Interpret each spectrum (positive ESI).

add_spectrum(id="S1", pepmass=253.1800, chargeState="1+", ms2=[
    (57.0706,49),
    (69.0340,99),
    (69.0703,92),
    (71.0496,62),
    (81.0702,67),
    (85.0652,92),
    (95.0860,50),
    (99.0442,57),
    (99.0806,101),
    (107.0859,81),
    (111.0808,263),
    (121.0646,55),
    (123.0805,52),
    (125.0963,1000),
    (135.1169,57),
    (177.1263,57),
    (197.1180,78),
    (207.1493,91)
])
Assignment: Composition C15H25O3+; not identified further. It comes off at 4.9 min.
Annotated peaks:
  57.0706 C4H9+ (loss of C11H16O3)
  69.0340 C4H5O+ (loss of C11H20O2)
  69.0703 C5H9+ (loss of C10H16O3)
  71.0496 C4H7O+ (loss of C11H18O2)
  81.0702 C6H9+ (loss of C9H16O3)
  85.0652 C5H9O+ (loss of C10H16O2)
  95.0860 C7H11+ (loss of C8H14O3)
  99.0442 C5H7O2+ (loss of C10H18O)
  99.0806 C6H11O+ (loss of C9H14O2)
  107.0859 C8H11+ (loss of C7H14O3)
  111.0808 C7H11O+ (loss of C8H14O2)
  121.0646 C8H9O+ (loss of C7H16O2)
  123.0805 C8H11O+ (loss of C7H14O2)
  125.0963 C8H13O+ (loss of C7H12O2)
  135.1169 C10H15+ (loss of C5H10O3)
  197.1180 C11H17O3+ (loss of C4H8)

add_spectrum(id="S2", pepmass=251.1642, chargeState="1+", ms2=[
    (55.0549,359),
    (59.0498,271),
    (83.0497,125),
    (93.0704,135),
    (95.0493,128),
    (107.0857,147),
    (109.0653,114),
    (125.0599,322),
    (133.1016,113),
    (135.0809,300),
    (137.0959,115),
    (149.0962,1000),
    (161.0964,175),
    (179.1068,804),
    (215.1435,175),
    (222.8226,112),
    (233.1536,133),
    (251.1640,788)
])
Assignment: Composition C15H23O3+; not identified further. It comes off at 5.5 min.
Annotated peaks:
  55.0549 C4H7+ (loss of C11H16O3)
  59.0498 C3H7O+ (loss of C12H16O2)
  83.0497 C5H7O+ (loss of C10H16O2)
  93.0704 C7H9+ (loss of C8H14O3)
  95.0493 C6H7O+ (loss of C9H16O2)
  107.0857 C8H11+ (loss of C7H12O3)
  109.0653 C7H9O+ (loss of C8H14O2)
  125.0599 C7H9O2+ (loss of C8H14O)
  133.1016 C10H13+ (loss of C5H10O3)
  135.0809 C9H11O+ (loss of C6H12O2)
  137.0959 C9H13O+ (loss of C6H10O2)
  149.0962 C10H13O+ (loss of C5H10O2)
  161.0964 C11H13O+ (loss of C4H10O2)
  179.1068 C11H15O2+ (loss of C4H8O)
  215.1435 C15H19O+ (loss of 2 H2O)
  233.1536 C15H21O2+ (loss of H2O)
  251.1640 C15H23O3+ precursor

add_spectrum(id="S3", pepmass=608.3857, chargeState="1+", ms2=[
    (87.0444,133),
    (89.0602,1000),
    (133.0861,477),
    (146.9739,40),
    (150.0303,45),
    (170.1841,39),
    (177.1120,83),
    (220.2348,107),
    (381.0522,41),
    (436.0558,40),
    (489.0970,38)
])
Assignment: HO-PEG13-OH, OCCOCCOCCOCCOCCOCCOCCOCCOCCOCCOCCOCCOCCO; C26H54O14, [M+NH4]+. No standard was run. Likely class: Organooxygen compounds. It comes off at 5.2 min.
Annotated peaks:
  87.0444 C4H7O2+
  89.0602 C4H9O2+ (*CCOCCO)
  133.0861 C6H13O3+ (*CCOCCOCCO)
  177.1120 C8H17O4+ (*CCOCCOCCOCCO)
Chance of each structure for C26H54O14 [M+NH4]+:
  HO-PEG13-OH, OCCOCCOCCOCCOCCOCCOCCOCCOCCOCCOCCOCCOCCO: 0.95
  something else: 0.05

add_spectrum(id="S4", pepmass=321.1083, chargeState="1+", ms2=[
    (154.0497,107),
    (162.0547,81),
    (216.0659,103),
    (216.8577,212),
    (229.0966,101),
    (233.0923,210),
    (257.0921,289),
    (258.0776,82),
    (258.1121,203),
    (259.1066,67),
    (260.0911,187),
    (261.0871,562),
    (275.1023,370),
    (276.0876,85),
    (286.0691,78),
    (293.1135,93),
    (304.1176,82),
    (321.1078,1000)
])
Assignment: Composition C15H17N2O6+; not identified further. It comes off at 5.0 min.
Annotated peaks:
  154.0497 C7H8NO3+ (loss of C8H9NO3)
  162.0547 C9H8NO2+ (loss of C6H9NO4)
  216.0659 C12H10NO3+ (loss of C3H7NO3)
  233.0923 C12H13N2O3+ (loss of C3H4O3)
  257.0921 C14H13N2O3+ (loss of CH2O2 + H2O)
  258.0776 C14H12NO4+ (loss of CH5NO2)
  261.0871 C13H13N2O4+ (loss of C2H4O2)
  276.0876 C14H14NO5+ (loss of CH3NO)
  293.1135 C14H17N2O5+ (loss of CO)
  321.1078 C15H17N2O6+ precursor

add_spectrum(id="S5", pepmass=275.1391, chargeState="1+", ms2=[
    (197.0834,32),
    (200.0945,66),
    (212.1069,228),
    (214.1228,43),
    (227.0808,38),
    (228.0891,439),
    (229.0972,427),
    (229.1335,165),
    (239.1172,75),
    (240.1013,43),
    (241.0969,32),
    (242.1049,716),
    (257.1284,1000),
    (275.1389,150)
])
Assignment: C15H19N2O3+; most likely C15H18N2O3 as [M+H]+. No structure assigned. It comes off at 4.9 min.
Annotated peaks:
  212.1069 C14H14NO+ (loss of CH5NO2)
  214.1228 C14H16NO+ (loss of CH3NO2)
  228.0891 C13H12N2O2+•
  229.0972 C13H13N2O2+ (loss of C2H6O)
  229.1335 C14H17N2O+ (loss of CH2O2)
  242.1049 C14H14N2O2+•
  257.1284 C15H17N2O2+ (loss of H2O)
  275.1389 C15H19N2O3+ precursor

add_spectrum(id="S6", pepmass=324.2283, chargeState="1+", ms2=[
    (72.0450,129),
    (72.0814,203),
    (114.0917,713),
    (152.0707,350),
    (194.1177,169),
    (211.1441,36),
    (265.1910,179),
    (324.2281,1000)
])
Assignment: C17H30N3O3+; most likely C17H29N3O3 as [M+H]+. No structure assigned. It comes off at 4.5 min.
Annotated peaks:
  72.0450 C3H6NO+
  72.0814 C4H10N+
  114.0917 C6H12NO+
  152.0707 C8H10NO2+ (loss of C9H20N2O)
  194.1177 C11H16NO2+ (loss of C6H14N2O)
  211.1441 C11H19N2O2+ (loss of C6H11NO)
  265.1910 C15H25N2O2+ (loss of C2H5NO)
  324.2281 C17H30N3O3+ precursor

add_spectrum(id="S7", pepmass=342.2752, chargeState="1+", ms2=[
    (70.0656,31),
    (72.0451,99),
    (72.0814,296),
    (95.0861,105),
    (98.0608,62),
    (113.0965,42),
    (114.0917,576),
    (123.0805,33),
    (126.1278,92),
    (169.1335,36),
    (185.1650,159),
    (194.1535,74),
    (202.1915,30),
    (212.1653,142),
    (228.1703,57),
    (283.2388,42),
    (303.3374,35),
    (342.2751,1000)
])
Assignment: Tentative composition C18H36N3O3+. It comes off at 5.1 min.
Annotated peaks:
  70.0656 C4H8N+
  72.0451 C3H6NO+
  72.0814 C4H10N+
  95.0861 C7H11+
  98.0608 C5H8NO+
  113.0965 C7H13O+
  114.0917 C6H12NO+
  123.0805 C8H11O+
  126.1278 C8H16N+
  169.1335 C9H17N2O+ (loss of C9H19NO2)
  185.1650 C10H21N2O+ (loss of C8H15NO2)
  202.1915 C10H24N3O+ (loss of C8H12O2)
  212.1653 C12H22NO2+ (loss of C6H14N2O)
  283.2388 C16H31N2O2+ (loss of C2H5NO)
  342.2751 C18H36N3O3+ precursor

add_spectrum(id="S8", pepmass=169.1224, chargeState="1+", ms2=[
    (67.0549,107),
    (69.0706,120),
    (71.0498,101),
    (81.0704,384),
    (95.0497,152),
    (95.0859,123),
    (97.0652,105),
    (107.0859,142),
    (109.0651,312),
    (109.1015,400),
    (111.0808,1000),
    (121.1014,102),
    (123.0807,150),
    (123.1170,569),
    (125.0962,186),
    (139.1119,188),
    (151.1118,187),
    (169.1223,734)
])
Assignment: C10H17O2+; most likely C10H16O2 as [M+H]+. No structure assigned. It comes off at 5.5 min.
Annotated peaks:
  67.0549 C5H7+ (loss of C5H10O2)
  69.0706 C5H9+ (loss of C5H8O2)
  71.0498 C4H7O+ (loss of C6H10O)
  81.0704 C6H9+ (loss of C4H8O2)
  95.0497 C6H7O+ (loss of C4H10O)
  95.0859 C7H11+ (loss of C3H6O2)
  97.0652 C6H9O+ (loss of C4H8O)
  107.0859 C8H11+ (loss of C2H6O2)
  109.0651 C7H9O+ (loss of C3H8O)
  109.1015 C8H13+ (loss of C2H4O2)
  111.0808 C7H11O+ (loss of C3H6O)
  121.1014 C9H13+ (loss of CH4O2)
  123.0807 C8H11O+ (loss of C2H6O)
  123.1170 C9H15+ (loss of CH2O2)
  125.0962 C8H13O+ (loss of C2H4O)
  139.1119 C9H15O+ (loss of CH2O)
  151.1118 C10H15O+ (loss of H2O)
  169.1223 C10H17O2+ precursor

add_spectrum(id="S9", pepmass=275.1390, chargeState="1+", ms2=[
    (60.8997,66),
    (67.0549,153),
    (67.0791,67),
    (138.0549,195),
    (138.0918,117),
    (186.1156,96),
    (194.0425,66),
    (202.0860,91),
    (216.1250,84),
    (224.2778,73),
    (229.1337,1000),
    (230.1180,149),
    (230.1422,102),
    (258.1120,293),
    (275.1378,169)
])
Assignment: Composition C15H19N2O3+; not identified further. It comes off at 4.4 min.
Annotated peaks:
  67.0549 C5H7+
  138.0549 C7H8NO2+ (loss of C8H11NO)
  138.0918 C8H12NO+ (loss of C7H7NO2)
  202.0860 C12H12NO2+ (loss of C3H7NO)
  229.1337 C14H17N2O+ (loss of CH2O2)
  230.1180 C14H16NO2+ (loss of CH3NO)
  230.1422 C14H18N2O+•
  275.1378 C15H19N2O3+ precursor

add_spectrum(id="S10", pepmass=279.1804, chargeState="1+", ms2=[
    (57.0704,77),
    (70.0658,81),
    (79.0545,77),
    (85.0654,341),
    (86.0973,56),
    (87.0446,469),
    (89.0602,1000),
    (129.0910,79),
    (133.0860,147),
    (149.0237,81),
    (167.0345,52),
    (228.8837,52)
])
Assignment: C13H27O6+; most likely C13H26O6 as [M+H]+. No structure assigned. Likely class: Organooxygen compounds. It comes off at 5.1 min.
Annotated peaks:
  57.0704 C4H9+
  79.0545 C6H7+
  85.0654 C5H9O+ (loss of C8H18O5)
  87.0446 C4H7O2+ (loss of C9H20O4)
  89.0602 C4H9O2+ (loss of C9H18O4)
  129.0910 C7H13O2+ (loss of C6H14O4)
  133.0860 C6H13O3+ (loss of C7H14O3)
Chance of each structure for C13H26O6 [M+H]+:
  C=CCOCCOCCOCCOCCOCCO: 0.17
  C=C(C)OCCOCCOCCOCCOCCO: 0.03
  something else: 0.80

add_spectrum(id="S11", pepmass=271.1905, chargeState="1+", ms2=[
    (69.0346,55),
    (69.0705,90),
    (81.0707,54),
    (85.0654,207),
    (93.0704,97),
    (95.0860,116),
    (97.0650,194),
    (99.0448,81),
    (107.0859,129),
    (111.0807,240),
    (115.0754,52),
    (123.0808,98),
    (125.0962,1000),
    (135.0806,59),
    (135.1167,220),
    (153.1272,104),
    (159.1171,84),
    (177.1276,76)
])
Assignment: Composition C15H27O4+; not identified further. It comes off at 5.0 min.
Annotated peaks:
  69.0346 C4H5O+
  69.0705 C5H9+
  81.0707 C6H9+ (loss of C9H18O4)
  85.0654 C5H9O+ (loss of C10H18O3)
  93.0704 C7H9+ (loss of C8H18O4)
  95.0860 C7H11+ (loss of C8H16O4)
  97.0650 C6H9O+ (loss of C9H18O3)
  99.0448 C5H7O2+ (loss of C10H20O2)
  107.0859 C8H11+ (loss of C7H16O4)
  111.0807 C7H11O+ (loss of C8H16O3)
  115.0754 C6H11O2+ (loss of C9H16O2)
  123.0808 C8H11O+ (loss of C7H16O3)
  125.0962 C8H13O+ (loss of C7H14O3)
  135.0806 C9H11O+ (loss of C6H16O3)
  135.1167 C10H15+ (loss of C5H12O4)
  153.1272 C10H17O+ (loss of C5H10O3)
  159.1171 C12H15+ (loss of C3H12O4)
  177.1276 C12H17O+ (loss of C3H10O3)

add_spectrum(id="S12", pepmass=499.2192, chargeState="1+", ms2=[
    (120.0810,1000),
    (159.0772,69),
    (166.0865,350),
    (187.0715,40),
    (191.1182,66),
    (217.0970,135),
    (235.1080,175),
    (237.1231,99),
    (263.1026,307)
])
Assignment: Composition C25H31N4O7+; not identified further. Likely class: Polypeptides. It comes off at 5.0 min.
Annotated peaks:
  120.0810 C8H10N+
  159.0772 C6H11N2O3+
  166.0865 C9H12NO2+
  187.0715 C7H11N2O4+
  191.1182 C11H15N2O+
  217.0970 C12H13N2O2+
  235.1080 C12H15N2O3+
  263.1026 C13H15N2O4+

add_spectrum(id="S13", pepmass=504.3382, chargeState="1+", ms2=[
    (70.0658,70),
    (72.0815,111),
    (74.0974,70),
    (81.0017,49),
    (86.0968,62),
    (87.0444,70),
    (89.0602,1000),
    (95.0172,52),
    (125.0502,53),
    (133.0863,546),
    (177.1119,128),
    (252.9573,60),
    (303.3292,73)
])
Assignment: C22H50NO11+; most likely C22H46O11 as [M+NH4]+. No structure assigned. Likely class: Organooxygen compounds. It comes off at 4.6 min.
Annotated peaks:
  87.0444 C4H7O2+
  89.0602 C4H9O2+
  133.0863 C6H13O3+
  177.1119 C8H17O4+
Chance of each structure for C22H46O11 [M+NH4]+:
  CCOCCOCCOCCOCCOCCOCCOCCOCCOCCOCCO: 0.50
  CCC(O)COCCOCCOCCOCCOCCOCCOCCOCCOCCO: 0.04
  something else: 0.46

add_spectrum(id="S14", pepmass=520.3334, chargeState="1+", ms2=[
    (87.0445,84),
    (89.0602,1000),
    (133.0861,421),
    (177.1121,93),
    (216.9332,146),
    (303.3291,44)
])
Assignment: C22H46O12, [M+NH4]+: undecaethylene glycol or an isomer (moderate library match). OCCOCCOCCOCCOCCOCCOCCOCCOCCOCCOCCO. Compound class: Organic oxygen compounds / Organooxygen compounds. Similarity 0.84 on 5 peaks. It comes off at 4.9 min.
Annotated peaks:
  87.0445 C4H7O2+
  89.0602 C4H9O2+
  133.0861 C6H13O3+
  177.1121 C8H17O4+

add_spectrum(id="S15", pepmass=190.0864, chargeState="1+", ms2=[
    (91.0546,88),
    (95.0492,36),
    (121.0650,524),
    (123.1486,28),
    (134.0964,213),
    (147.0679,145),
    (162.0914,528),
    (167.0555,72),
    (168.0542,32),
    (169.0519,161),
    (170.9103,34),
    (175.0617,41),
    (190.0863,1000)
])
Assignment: Composition C11H12NO2+; not identified further. It comes off at 5.2 min.
Annotated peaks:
  91.0546 C7H7+ (loss of C4H5NO2)
  95.0492 C6H7O+ (loss of C5H5NO)
  121.0650 C8H9O+ (loss of C3H3NO)
  134.0964 C9H12N+ (loss of C2O2)
  147.0679 C9H9NO+•
  162.0914 C10H12NO+ (loss of CO)
  190.0863 C11H12NO2+ precursor

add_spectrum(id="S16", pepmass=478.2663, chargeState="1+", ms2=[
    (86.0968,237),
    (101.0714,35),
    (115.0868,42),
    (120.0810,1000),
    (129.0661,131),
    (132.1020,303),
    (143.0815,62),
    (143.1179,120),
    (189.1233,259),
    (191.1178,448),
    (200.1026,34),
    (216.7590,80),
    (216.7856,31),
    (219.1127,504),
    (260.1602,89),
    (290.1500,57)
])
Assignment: C23H36N5O6+; most likely C23H35N5O6 as [M+H]+. No structure assigned. Likely class: Polypeptides. It comes off at 4.5 min.
Annotated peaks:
  86.0968 C5H12N+
  115.0868 C5H11N2O+
  120.0810 C8H10N+
  129.0661 C5H9N2O2+
  132.1020 C6H14NO2+
  143.0815 C6H11N2O2+
  143.1179 C7H15N2O+
  189.1233 C8H17N2O3+
  191.1178 C11H15N2O+
  219.1127 C12H15N2O2+
  290.1500 C15H20N3O3+ (loss of C8H16N2O3)
Chance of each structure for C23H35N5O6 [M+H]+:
  CC(C)CC(NC(=O)CNC(=O)C(C)NC(=O)C(C)NC(=O)C(N)Cc1ccccc1)C(=O)O (in silico): 0.11
  something else: 0.89

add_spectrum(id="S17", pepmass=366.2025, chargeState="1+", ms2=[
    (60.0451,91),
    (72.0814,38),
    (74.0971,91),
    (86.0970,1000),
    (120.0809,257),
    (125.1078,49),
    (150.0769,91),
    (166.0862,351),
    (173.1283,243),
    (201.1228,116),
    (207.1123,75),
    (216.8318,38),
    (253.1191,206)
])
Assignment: C18H28N3O5+; most likely C18H27N3O5 as [M+H]+. No structure assigned. Likely class: Polypeptides. It comes off at 4.7 min.
Annotated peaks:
  60.0451 C2H6NO+
  74.0971 C4H12N+
  86.0970 C5H12N+
  120.0809 C8H10N+
  125.1078 C7H13N2+
  150.0769 C5H12NO4+
  166.0862 C9H12NO2+
  173.1283 C8H17N2O2+ (loss of C10H11NO3)
  253.1191 C12H17N2O4+ (loss of C6H11NO)
Chance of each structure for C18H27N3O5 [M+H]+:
  Ile-Ser-Phe, CCC(C)C(N)C(=O)NC(CO)C(=O)NC(Cc1ccccc1)C(=O)O: 0.50
  Leu-Ser-Phe, CC(C)CC(N)C(=O)NC(CO)C(=O)NC(Cc1ccccc1)C(=O)O: 0.12
  something else: 0.38

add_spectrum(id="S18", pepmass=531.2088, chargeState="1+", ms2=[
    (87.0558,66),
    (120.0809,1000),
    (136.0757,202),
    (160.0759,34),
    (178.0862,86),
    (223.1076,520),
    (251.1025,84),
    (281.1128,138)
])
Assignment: Composition C25H31N4O9+; not identified further. Likely class: Polypeptides. It comes off at 4.1 min.
Annotated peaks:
  87.0558 C3H7N2O+
  120.0809 C8H10N+
  136.0757 C8H10NO+
  178.0862 C10H12NO2+
  223.1076 C11H15N2O3+
  251.1025 C12H15N2O4+

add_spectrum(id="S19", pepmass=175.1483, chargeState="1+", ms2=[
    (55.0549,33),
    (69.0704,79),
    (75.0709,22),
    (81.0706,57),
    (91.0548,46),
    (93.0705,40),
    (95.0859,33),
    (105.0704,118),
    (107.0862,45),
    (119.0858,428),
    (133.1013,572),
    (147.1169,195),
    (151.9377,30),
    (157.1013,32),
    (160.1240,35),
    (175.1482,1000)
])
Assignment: Composition C13H19+; not identified further. It comes off at 5.5 min.
Annotated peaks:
  55.0549 C4H7+ (loss of C9H12)
  69.0704 C5H9+ (loss of C8H10)
  81.0706 C6H9+ (loss of C7H10)
  91.0548 C7H7+ (loss of C6H12)
  93.0705 C7H9+ (loss of C6H10)
  95.0859 C7H11+ (loss of C6H8)
  105.0704 C8H9+ (loss of C5H10)
  107.0862 C8H11+ (loss of C5H8)
  119.0858 C9H11+ (loss of C4H8)
  133.1013 C10H13+ (loss of C3H6)
  147.1169 C11H15+ (loss of C2H4)
  175.1482 C13H19+ precursor
Chance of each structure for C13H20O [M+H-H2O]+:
  2,5,5-trimethyl-1,3,6,7-tetrahydronaphthalen-2-ol, CC1(O)CC=C2C(=CCCC2(C)C)C1: 0.12
  CC1=CC2=CC(O)CC(C)(C)C2CC1 (in silico): 0.03
  something else: 0.85

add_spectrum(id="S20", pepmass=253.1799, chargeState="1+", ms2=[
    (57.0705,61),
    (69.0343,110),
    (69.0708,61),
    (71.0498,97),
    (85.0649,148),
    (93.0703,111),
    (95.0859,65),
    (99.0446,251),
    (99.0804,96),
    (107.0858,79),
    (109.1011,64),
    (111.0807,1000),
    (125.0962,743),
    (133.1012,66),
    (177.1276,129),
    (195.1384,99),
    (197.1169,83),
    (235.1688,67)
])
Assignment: Composition C15H25O3+; not identified further. It comes off at 4.3 min.
Annotated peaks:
  57.0705 C4H9+ (loss of C11H16O3)
  69.0343 C4H5O+ (loss of C11H20O2)
  69.0708 C5H9+ (loss of C10H16O3)
  71.0498 C4H7O+ (loss of C11H18O2)
  85.0649 C5H9O+ (loss of C10H16O2)
  93.0703 C7H9+ (loss of C8H16O3)
  95.0859 C7H11+ (loss of C8H14O3)
  99.0446 C5H7O2+ (loss of C10H18O)
  99.0804 C6H11O+ (loss of C9H14O2)
  107.0858 C8H11+ (loss of C7H14O3)
  109.1011 C8H13+ (loss of C7H12O3)
  111.0807 C7H11O+ (loss of C8H14O2)
  125.0962 C8H13O+ (loss of C7H12O2)
  133.1012 C10H13+ (loss of C5H12O3)
  177.1276 C12H17O+ (loss of C3H8O2)
  195.1384 C12H19O2+ (loss of C3H6O)
  197.1169 C11H17O3+ (loss of C4H8)

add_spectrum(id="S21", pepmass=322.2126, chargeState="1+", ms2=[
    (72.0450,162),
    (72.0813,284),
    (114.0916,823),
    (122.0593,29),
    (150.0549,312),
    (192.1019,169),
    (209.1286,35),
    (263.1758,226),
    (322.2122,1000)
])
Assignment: C17H28N3O3+; most likely C17H27N3O3 as [M+H]+. No structure assigned. Likely class: Benzene and substituted derivatives. It comes off at 4.4 min.
Annotated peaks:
  72.0450 C3H6NO+
  72.0813 C4H10N+
  114.0916 C6H12NO+
  150.0549 C8H8NO2+ (loss of C9H20N2O)
  192.1019 C11H14NO2+ (loss of C6H14N2O)
  209.1286 C11H17N2O2+ (loss of C6H11NO)
  263.1758 C15H23N2O2+ (loss of C2H5NO)
  322.2122 C17H28N3O3+ precursor

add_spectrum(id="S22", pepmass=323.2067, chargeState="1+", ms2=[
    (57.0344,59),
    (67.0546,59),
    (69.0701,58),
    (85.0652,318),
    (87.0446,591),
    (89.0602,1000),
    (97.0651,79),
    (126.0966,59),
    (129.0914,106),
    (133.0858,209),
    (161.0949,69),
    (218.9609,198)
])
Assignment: C15H31O7+; most likely C15H30O7 as [M+H]+. No structure assigned. Likely class: Organooxygen compounds. It comes off at 5.5 min.
Annotated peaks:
  57.0344 C3H5O+
  67.0546 C5H7+
  69.0701 C5H9+
  85.0652 C5H9O+
  87.0446 C4H7O2+
  89.0602 C4H9O2+
  97.0651 C6H9O+
  129.0914 C7H13O2+ (loss of C8H18O5)
  133.0858 C6H13O3+ (loss of C9H18O4)
Chance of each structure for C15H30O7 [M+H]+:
  C=CCOCCOCCOCCOCCOCCOCCO: 0.40
  C=C(C)OCCOCCOCCOCCOCCOCCO: 0.06
  something else: 0.54

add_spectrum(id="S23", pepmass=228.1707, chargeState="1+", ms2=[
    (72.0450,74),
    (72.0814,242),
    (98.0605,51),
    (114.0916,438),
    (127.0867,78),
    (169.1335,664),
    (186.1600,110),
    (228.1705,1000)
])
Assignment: C11H22N3O2+; most likely C11H21N3O2 as [M+H]+. No structure assigned. It comes off at 4.2 min.
Annotated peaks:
  72.0450 C3H6NO+ (loss of C8H16N2O)
  72.0814 C4H10N+ (loss of C7H12N2O2)
  98.0605 C5H8NO+ (loss of C6H14N2O)
  114.0916 C6H12NO+ (loss of C5H10N2O)
  127.0867 C6H11N2O+ (loss of C5H11NO)
  169.1335 C9H17N2O+ (loss of C2H5NO)
  186.1600 C9H20N3O+ (loss of C2H2O)
  228.1705 C11H22N3O2+ precursor

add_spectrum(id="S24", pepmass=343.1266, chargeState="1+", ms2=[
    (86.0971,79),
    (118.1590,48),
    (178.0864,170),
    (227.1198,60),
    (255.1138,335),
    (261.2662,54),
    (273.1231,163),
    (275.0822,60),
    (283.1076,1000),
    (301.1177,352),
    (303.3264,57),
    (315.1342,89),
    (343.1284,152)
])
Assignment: Composition C16H20N2NaO5+; not identified further. This ion alone may not settle the call. It comes off at 5.3 min.
Annotated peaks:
  86.0971 C5H12N+
  178.0864 C10H12NO2+ (loss of C6H8NNaO3)
  255.1138 C15H15N2O2+ (loss of CH5NaO3)
  283.1076 C16H15N2O3+ (loss of H5NaO2)
  301.1177 C14H18N2NaO4+ (loss of C2H2O)
  343.1284 C16H20N2NaO5+ precursor

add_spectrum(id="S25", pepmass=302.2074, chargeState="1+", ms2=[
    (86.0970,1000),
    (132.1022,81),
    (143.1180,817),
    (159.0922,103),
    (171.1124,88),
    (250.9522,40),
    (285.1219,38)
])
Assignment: C14H28N3O4+; most likely C14H27N3O4 as [M+H]+. No structure assigned. It comes off at 4.2 min.
Annotated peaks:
  86.0970 C5H12N+
  132.1022 C6H14NO2+ (loss of C8H14N2O2)
  143.1180 C7H15N2O+ (loss of C7H13NO3)
  159.0922 C10H11N2+ (loss of C4H17NO4)
  171.1124 C8H15N2O2+ (loss of C6H13NO2)
Chance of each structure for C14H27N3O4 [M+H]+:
  CC(C)CC(N)C(=O)NCC(=O)NC(CC(C)C)C(=O)O: 0.13
  Leu-Gly-Ile, CCC(C)C(NC(=O)CNC(=O)C(N)CC(C)C)C(=O)O: 0.08
  Ile-Gly-Leu, CCC(C)C(N)C(=O)NCC(=O)NC(CC(C)C)C(=O)O: 0.07
  Ile-Gly-Ile, CCC(C)C(N)C(=O)NCC(=O)NC(C(=O)O)C(C)CC: 0.05
  something else: 0.67

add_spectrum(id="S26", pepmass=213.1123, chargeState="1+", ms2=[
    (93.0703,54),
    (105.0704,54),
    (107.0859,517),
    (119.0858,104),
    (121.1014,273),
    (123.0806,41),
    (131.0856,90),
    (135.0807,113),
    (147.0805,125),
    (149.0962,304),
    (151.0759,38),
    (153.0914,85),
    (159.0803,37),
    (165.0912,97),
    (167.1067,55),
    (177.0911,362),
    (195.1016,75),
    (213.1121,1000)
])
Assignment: C11H17O4+; most likely C11H16O4 as [M+H]+. No structure assigned. It comes off at 4.4 min.
Annotated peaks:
  93.0703 C7H9+ (loss of C4H8O4)
  105.0704 C8H9+ (loss of C3H8O4)
  107.0859 C8H11+ (loss of C3H6O4)
  119.0858 C9H11+ (loss of C2H6O4)
  121.1014 C9H13+ (loss of C2H4O4)
  123.0806 C8H11O+ (loss of C3H6O3)
  131.0856 C10H11+ (loss of CH6O4)
  135.0807 C9H11O+ (loss of C2H6O3)
  147.0805 C10H11O+ (loss of CH6O3)
  149.0962 C10H13O+ (loss of CH2O2 + H2O)
  151.0759 C9H11O2+ (loss of C2H6O2)
  153.0914 C9H13O2+ (loss of C2H4O2)
  159.0803 C11H11O+ (loss of 3 H2O)
  165.0912 C10H13O2+ (loss of CH4O2)
  167.1067 C10H15O2+ (loss of CH2O2)
  177.0911 C11H13O2+ (loss of 2 H2O)
  195.1016 C11H15O3+ (loss of H2O)
  213.1121 C11H17O4+ precursor

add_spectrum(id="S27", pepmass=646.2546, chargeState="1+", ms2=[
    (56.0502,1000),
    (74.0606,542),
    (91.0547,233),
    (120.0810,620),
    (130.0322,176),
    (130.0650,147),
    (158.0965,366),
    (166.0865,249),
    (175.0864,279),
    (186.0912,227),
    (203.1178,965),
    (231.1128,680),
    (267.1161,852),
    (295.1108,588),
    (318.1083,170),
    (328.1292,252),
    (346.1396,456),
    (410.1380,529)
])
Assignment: C30H40N5O9S+; most likely C30H39N5O9S as [M+H]+. No structure assigned. Likely class: Carboxylic acids and derivatives. It comes off at 5.2 min.
Annotated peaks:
  56.0502 C3H6N+
  74.0606 C3H8NO+
  91.0547 C7H7+
  120.0810 C8H10N+
  130.0322 C5H8NOS+
  130.0650 C9H8N+
  158.0965 C11H12N+
  166.0865 C9H12NO2+
  175.0864 C10H11N2O+
  186.0912 C12H12NO+
  203.1178 C12H15N2O+
  231.1128 C13H15N2O2+
  318.1083 C7H20N5O7S+
  328.1292 C9H22N5O6S+
  346.1396 C9H24N5O7S+
  410.1380 C23H22O7+•
Chance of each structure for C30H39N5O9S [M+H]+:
  CC(NC(=O)C(CC(=O)O)NC(=O)C(Cc1ccccc1)NC(=O)C(N)CCS(C)=O)C(=O)NC(Cc1ccccc1)C(=O)O (in silico): 0.13
  CC(N)C(=O)NC(CC(=O)O)C(=O)NC(Cc1ccccc1)C(=O)NC(CCS(C)=O)C(=O)NC(Cc1ccccc1)C(=O)O (in silico): 0.03
  something else: 0.84

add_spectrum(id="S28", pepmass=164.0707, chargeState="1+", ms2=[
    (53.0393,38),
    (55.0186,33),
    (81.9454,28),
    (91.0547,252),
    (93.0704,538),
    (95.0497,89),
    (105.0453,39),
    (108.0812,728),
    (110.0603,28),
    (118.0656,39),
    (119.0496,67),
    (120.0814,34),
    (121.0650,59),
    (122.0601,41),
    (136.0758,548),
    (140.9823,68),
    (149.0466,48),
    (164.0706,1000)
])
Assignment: C9H10NO2+; most likely C9H9NO2 as [M+H]+. No structure assigned. It comes off at 5.4 min.
Annotated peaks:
  53.0393 C4H5+ (loss of C5H5NO2)
  55.0186 C3H3O+ (loss of C6H7NO)
  91.0547 C7H7+ (loss of C2H3NO2)
  93.0704 C7H9+ (loss of C2HNO2)
  95.0497 C6H7O+ (loss of C3H3NO)
  108.0812 C7H10N+ (loss of C2O2)
  118.0656 C8H8N+ (loss of CH2O2)
  119.0496 C8H7O+ (loss of CH3NO)
  120.0814 C8H10N+ (loss of CO2)
  121.0650 C8H9O+ (loss of HNCO)
  122.0601 C7H8NO+ (loss of C2H2O)
  136.0758 C8H10NO+ (loss of CO)
  164.0706 C9H10NO2+ precursor

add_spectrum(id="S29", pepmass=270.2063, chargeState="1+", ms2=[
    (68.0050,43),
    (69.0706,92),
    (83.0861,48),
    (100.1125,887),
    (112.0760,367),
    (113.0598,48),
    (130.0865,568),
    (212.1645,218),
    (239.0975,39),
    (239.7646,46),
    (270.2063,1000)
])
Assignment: Composition C15H28NO3+; not identified further. It comes off at 4.7 min.
Annotated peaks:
  69.0706 C5H9+
  83.0861 C6H11+ (loss of C9H17NO3)
  100.1125 C6H14N+ (loss of C9H14O3)
  112.0760 C6H10NO+ (loss of C9H18O2)
  113.0598 C6H9O2+ (loss of C9H19NO)
  130.0865 C6H12NO2+ (loss of C9H16O)
  212.1645 C12H22NO2+ (loss of C3H6O)
  270.2063 C15H28NO3+ precursor

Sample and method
Organism: Synechococcus sp. PCC 7502
Mass spectrometer: Q Exactive HF
Run details: material: culture supernatant; setting: shaking flask culture; extract: solid phase extraction
Title: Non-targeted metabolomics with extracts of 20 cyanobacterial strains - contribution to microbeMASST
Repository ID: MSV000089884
